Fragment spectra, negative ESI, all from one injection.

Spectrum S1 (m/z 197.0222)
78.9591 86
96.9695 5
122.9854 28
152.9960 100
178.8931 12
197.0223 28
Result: Ion formula C5H10O6P-; adduct and structure open. Likely class: Glycerophospholipids. Confidence 1.00. tR 515 s. Energy setting: 40.
Peak assignments: 197.0223: C5H10O6P- (precursor); 152.9960: C3H6O5P- loss of C2H4O; 122.9854: C2H4O4P- loss of C3H6O2; 96.9695: H2O4P-; 78.9591: O3P-

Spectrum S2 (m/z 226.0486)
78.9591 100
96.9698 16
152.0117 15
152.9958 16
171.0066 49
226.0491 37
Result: Ion formula C6H13NO6P-; adduct and structure open. Likely class: Glycerophospholipids. Confidence 1.00. tR 519 s. Energy setting: 40.
Peak assignments: 226.0491: C6H13NO6P- (precursor); 171.0066: C3H8O6P- loss of C3H5N; 152.9958: C3H6O5P- loss of C3H7NO; 152.0117: C3H7NO4P- loss of C3H6O2; 96.9698: H2O4P-; 78.9591: O3P-

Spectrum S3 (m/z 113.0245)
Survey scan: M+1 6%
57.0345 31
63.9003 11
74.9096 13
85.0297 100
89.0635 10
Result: C5H5O3-; most likely C5H6O3 as [M-H]-. No structure assigned. Confidence 0.94. tR 519 s. Energy setting: 40.
Structure candidates for C5H6O3 [M-H]-, most likely first: CC1=C(O)C(=O)CO1 (0.35); 3,4-dioxopentanal, CC(=O)C(=O)CC=O (0.04); something else (0.61)
Peak assignments: 85.0297: C4H5O2- loss of CO; 57.0345: C3H5O- loss of C2O2

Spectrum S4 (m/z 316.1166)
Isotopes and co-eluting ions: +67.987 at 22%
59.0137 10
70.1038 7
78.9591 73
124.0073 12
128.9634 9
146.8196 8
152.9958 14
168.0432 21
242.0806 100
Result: Glycero-3-phosphocholine, C[N+](C)(C)CCOP(=O)([O-])OCC(O)CO; C8H20NO6P, [M+CH3COO]-. No standard was run. Confidence 0.96. tR 522 s. Energy setting: 40.
Structure candidates for C8H20NO6P [M+CH3COO]-, most likely first: Glycero-3-phosphocholine, C[N+](C)(C)CCOP(=O)([O-])OCC(O)CO (0.96); something else (0.04)
Peak assignments: 242.0806: C7H17NO6P- (piece *[N+](C)(C)CCOP(=O)([O-])OCC(O)CO); 168.0432: C4H11NO4P-; 152.9958: C3H6O5P- glycerophosphate minus water; 78.9591: O3P- metaphosphate; 59.0137: C2H3O2-

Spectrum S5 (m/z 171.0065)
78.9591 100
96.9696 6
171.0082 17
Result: C3H8O6P-; most likely C3H9O6P as [M-H]-. No structure assigned. Confidence 0.96. tR 522 s. Energy setting: 40.
Structure candidates for C3H9O6P [M-H]-, most likely first: Glycerol 3-phosphate, O=P(O)(O)OCC(O)CO (0.27); Glycerol 2-phosphate, O=P(O)(O)OC(CO)CO (0.23); something else (0.50)
Peak assignments: 171.0082: C3H8O6P- (precursor); 96.9696: H2O4P- loss of C3H6O2; 78.9591: O3P- loss of C3H8O3

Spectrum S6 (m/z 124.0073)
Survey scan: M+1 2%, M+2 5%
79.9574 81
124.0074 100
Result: Taurine, NCCS(=O)(=O)O; C2H7NO3S, [M-H]-. No standard was run. Likely class: Organic sulfonic acids and derivatives. Confidence 0.97. tR 523 s. Energy setting: 40.
Structure candidates for C2H7NO3S [M-H]-, most likely first: Taurine, NCCS(=O)(=O)O (0.97); something else (0.03)

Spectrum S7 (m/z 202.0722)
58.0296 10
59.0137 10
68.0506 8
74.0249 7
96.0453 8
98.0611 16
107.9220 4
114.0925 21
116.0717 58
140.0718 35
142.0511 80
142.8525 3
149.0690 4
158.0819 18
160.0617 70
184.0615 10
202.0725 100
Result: Ion formula C8H12NO5-; adduct and structure open. Likely class: Carboxylic acids and derivatives. Confidence 1.00. tR 524 s. Energy setting: 40.
Peak assignments: 202.0725: C8H12NO5- (precursor); 184.0615: C8H10NO4- loss of H2O; 160.0617: C6H10NO4- loss of C2H2O; 158.0819: C7H12NO3- loss of CO2; 142.0511: C6H8NO3- loss of C2H4O2; 140.0718: C7H10NO2- loss of CH2O3; 116.0717: C5H10NO2- loss of C3H2O3; 114.0925: C6H12NO- loss of C2O4; 98.0611: C5H8NO-; 96.0453: C5H6NO-; 74.0249: C2H4NO2-; 68.0506: C4H6N-; 59.0137: C2H3O2-; 58.0296: C2H4NO-

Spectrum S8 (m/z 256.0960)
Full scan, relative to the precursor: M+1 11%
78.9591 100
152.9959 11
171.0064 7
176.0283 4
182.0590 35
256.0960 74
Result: Glycero-3-phosphocholine, C8H20NO6P, [M-H]-, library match (level 2). SMILES C[N+](C)(C)CCOP(=O)([O-])OCC(O)CO Isomers are not excluded. tR 525 s. Energy setting: 40.
Peak assignments: 256.0960: C8H19NO6P- (precursor); 182.0590: C5H13NO4P- (piece *OP(=O)([O-])OCC[N+](C)(C)C); 171.0064: C3H8O6P- loss of C5H11N; 152.9959: C3H6O5P- glycerophosphate minus water; 78.9591: O3P- metaphosphate

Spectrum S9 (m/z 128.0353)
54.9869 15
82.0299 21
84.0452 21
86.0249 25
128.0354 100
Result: Ion formula C5H6NO3-; adduct and structure open. Confidence 1.00. tR 526 s. Energy setting: 40.
Peak assignments: 128.0354: C5H6NO3- (precursor); 86.0249: C3H4NO2- loss of C2H2O; 84.0452: C4H6NO- loss of CO2; 82.0299: C4H4NO- loss of CH2O2

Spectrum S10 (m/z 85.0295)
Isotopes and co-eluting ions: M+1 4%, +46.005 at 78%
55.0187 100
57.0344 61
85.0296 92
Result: C4H5O2-; most likely C4H6O2 as [M-H]-. No structure assigned. Confidence 0.99. tR 527 s. Energy setting: 40.
Structure candidates for C4H6O2 [M-H]-, most likely first: Methacrylic acid, C=C(C)C(=O)O (0.16); Crotonic acid, CC=CC(=O)O (0.14); something else (0.70)
Peak assignments: 85.0296: C4H5O2- (precursor); 57.0344: C3H5O- loss of CO; 55.0187: C3H3O- loss of CH2O

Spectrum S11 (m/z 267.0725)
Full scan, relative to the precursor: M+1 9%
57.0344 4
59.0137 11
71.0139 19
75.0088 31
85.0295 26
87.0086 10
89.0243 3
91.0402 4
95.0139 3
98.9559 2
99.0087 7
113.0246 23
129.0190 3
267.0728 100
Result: C9H15O9-; most likely C9H16O9 as [M-H]-. No structure assigned. Confidence 0.98. tR 529 s. Energy setting: 40.
Structure candidates for C9H16O9 [M-H]-, most likely first: O=C(O)C1OC(OCC(O)CO)C(O)C(O)C1O (in silico) (0.06); O=C(O)C1OC(C(O)C(O)CO)C(O)C(O)C1O (0.05); O=C(O)C1OC(OC(CO)CO)C(O)C(O)C1O (in silico) (0.04); something else (0.85)
Peak assignments: 267.0728: C9H15O9- (precursor); 129.0190: C5H5O4-; 113.0246: C5H5O3-; 99.0087: C4H3O3-; 95.0139: C5H3O2-; 91.0402: C3H7O3-; 89.0243: C3H5O3-; 87.0086: C3H3O3-; 85.0295: C4H5O2-; 75.0088: C2H3O3-; 71.0139: C3H3O2-; 59.0137: C2H3O2-; 57.0344: C3H5O-

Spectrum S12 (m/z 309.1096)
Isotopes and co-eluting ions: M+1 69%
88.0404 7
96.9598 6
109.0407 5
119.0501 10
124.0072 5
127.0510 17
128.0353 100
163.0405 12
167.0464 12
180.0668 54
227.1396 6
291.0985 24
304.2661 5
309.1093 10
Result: Glutamyltyrosine, C14H18N2O6, [M-H]-, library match (level 2). SMILES NC(CCC(O)=NC(Cc1ccc(O)cc1)C(=O)O)C(=O)O. tR 529 s. Energy setting: 40.
Peak assignments: 309.1093: C14H17N2O6- (precursor); 291.0985: C14H15N2O5- loss of H2O; 180.0668: C9H10NO3-; 167.0464: C7H7N2O3-; 163.0405: C9H7O3- (piece *C(Cc1ccc(O)cc1)C(=O)O); 128.0353: C5H6NO3-; 127.0510: C5H7N2O2-; 119.0501: C8H7O-; 109.0407: C5H5N2O-

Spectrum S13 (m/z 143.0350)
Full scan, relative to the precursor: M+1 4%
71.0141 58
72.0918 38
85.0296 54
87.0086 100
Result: Ion formula C6H7O4-; adduct and structure open. Confidence 1.00. tR 530 s. Energy setting: 40.
Peak assignments: 87.0086: C3H3O3- loss of C3H4O; 85.0296: C4H5O2- loss of C2H2O2; 71.0141: C3H3O2- loss of C3H4O2

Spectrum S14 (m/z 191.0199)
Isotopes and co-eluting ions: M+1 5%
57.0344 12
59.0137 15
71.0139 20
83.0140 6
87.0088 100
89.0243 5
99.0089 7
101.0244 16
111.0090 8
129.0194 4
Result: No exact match. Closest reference: 2-keto-3-deoxy-d-gluconic acid, O=C(O)C(=O)CC(O)C(O)CO ([M-H]- 177.0405), shifted by +13.9793 (+O -H2). (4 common, 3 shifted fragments) So [M-H]- of C6H8O7. Most simply CH2 oxidized to a carbonyl, position undetermined. The scaffold is a hypothesis. tR 531 s. Energy setting: 40.
Peak assignments: 129.0194: C5H5O4- loss of CH2O3; 99.0089: C4H3O3- loss of C2H4O4; 87.0088: C3H3O3-; 83.0140: C4H3O2-; 71.0139: C3H3O2-; 59.0137: C2H3O2-; 57.0344: C3H5O-

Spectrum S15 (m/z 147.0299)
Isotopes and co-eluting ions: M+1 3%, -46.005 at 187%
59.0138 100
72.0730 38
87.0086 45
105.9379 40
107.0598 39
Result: Ion formula C5H7O5-; adduct and structure open. Confidence 1.00. tR 532 s. Energy setting: 40.
Peak assignments: 87.0086: C3H3O3- loss of C2H4O2; 59.0138: C2H3O2- loss of C3H4O3

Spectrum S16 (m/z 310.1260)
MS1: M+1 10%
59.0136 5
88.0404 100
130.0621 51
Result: Formula C10H21N3O8 ([M-H]-), rings plus double bonds: 2. No structure assigned. tR 536 s. Energy setting: 40.
Peak assignments: 130.0621: C4H8N3O2-; 88.0404: C3H6NO2-; 59.0136: C2H3O2-

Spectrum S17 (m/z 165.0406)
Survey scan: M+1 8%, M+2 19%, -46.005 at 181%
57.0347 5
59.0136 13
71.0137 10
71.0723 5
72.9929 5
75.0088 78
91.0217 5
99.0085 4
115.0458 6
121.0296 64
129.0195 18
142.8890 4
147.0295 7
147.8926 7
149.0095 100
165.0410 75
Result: Ion formula C5H9O6-; adduct and structure open. Confidence 1.00. tR 536 s. Energy setting: 40.
Peak assignments: 165.0410: C5H9O6- (precursor); 149.0095: C4H5O6- loss of CH4; 147.0295: C5H7O5- loss of H2O; 129.0195: C5H5O4- loss of 2 H2O; 99.0085: C4H3O3- loss of CH6O3; 75.0088: C2H3O3- loss of C3H6O3; 72.9929: C2HO3- loss of C3H8O3; 71.0137: C3H3O2- loss of C2H6O4; 59.0136: C2H3O2-; 57.0347: C3H5O-

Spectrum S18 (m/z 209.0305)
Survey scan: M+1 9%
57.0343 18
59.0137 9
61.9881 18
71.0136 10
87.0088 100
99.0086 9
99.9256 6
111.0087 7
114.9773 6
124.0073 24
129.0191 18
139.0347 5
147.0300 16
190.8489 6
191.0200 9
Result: Ion formula C6H9O8-; adduct and structure open. Confidence 1.00. tR 541 s. Energy setting: 40.
Peak assignments: 191.0200: C6H7O7- loss of H2O; 147.0300: C5H7O5- loss of CH2O3; 129.0191: C5H5O4- loss of CH4O4; 111.0087: C5H3O3- loss of CH6O5; 99.0086: C4H3O3-; 87.0088: C3H3O3-; 71.0136: C3H3O2-; 59.0137: C2H3O2-; 57.0343: C3H5O-

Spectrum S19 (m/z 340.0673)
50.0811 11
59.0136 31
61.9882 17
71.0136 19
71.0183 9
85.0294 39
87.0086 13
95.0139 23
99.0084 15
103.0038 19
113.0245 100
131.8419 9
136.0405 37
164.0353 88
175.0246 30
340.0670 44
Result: Ion formula C14H14NO9-; adduct and structure open. Confidence 0.99. tR 543 s. Energy setting: 40.
Peak assignments: 340.0670: C14H14NO9- (precursor); 175.0246: C6H7O6-; 164.0353: C8H6NO3-; 136.0405: C7H6NO2-; 113.0245: C5H5O3-; 103.0038: C3H3O4-; 99.0084: C4H3O3-; 95.0139: C5H3O2-; 87.0086: C3H3O3-; 85.0294: C4H5O2-; 71.0136: C3H3O2-; 59.0136: C2H3O2-

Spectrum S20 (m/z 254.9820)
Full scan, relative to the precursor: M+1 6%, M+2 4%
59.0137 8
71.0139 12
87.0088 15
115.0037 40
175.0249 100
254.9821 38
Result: C6H7O9S-; most likely C6H8O9S as [M-H]-. No structure assigned. Confidence 0.99. tR 544 s. Energy setting: 40.
Structure candidates for C6H8O9S [M-H]-, most likely first: ascorbic acid 2-sulfate, O=C1OC(C(O)CO)C(O)=C1OS(=O)(=O)O (0.17); Ascorbic acid 3-sulfate, O=C1OC(C(O)CO)C(OS(=O)(=O)O)=C1O (0.13); something else (0.70)
Peak assignments: 254.9821: C6H7O9S- (precursor); 175.0249: C6H7O6- loss of SO3; 115.0037: C4H3O4-; 87.0088: C3H3O3-; 71.0139: C3H3O2-; 59.0137: C2H3O2-

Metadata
MS platform: Thermo Q Exactive HF-X Orbitrap
Preparation in this study: Serum extracted with 10 volumes ice-cold 80% methanol with 13C6-hippuric acid internal standard; HILIC (SeQuant ZIC-pHILIC) LC-MS on Q Exactive HF-X, full MS with polarity switching; pooled QC with data-dependent MS/MS.
Run type: pooled QC
Method: negative ion data-dependent MS/MS
Run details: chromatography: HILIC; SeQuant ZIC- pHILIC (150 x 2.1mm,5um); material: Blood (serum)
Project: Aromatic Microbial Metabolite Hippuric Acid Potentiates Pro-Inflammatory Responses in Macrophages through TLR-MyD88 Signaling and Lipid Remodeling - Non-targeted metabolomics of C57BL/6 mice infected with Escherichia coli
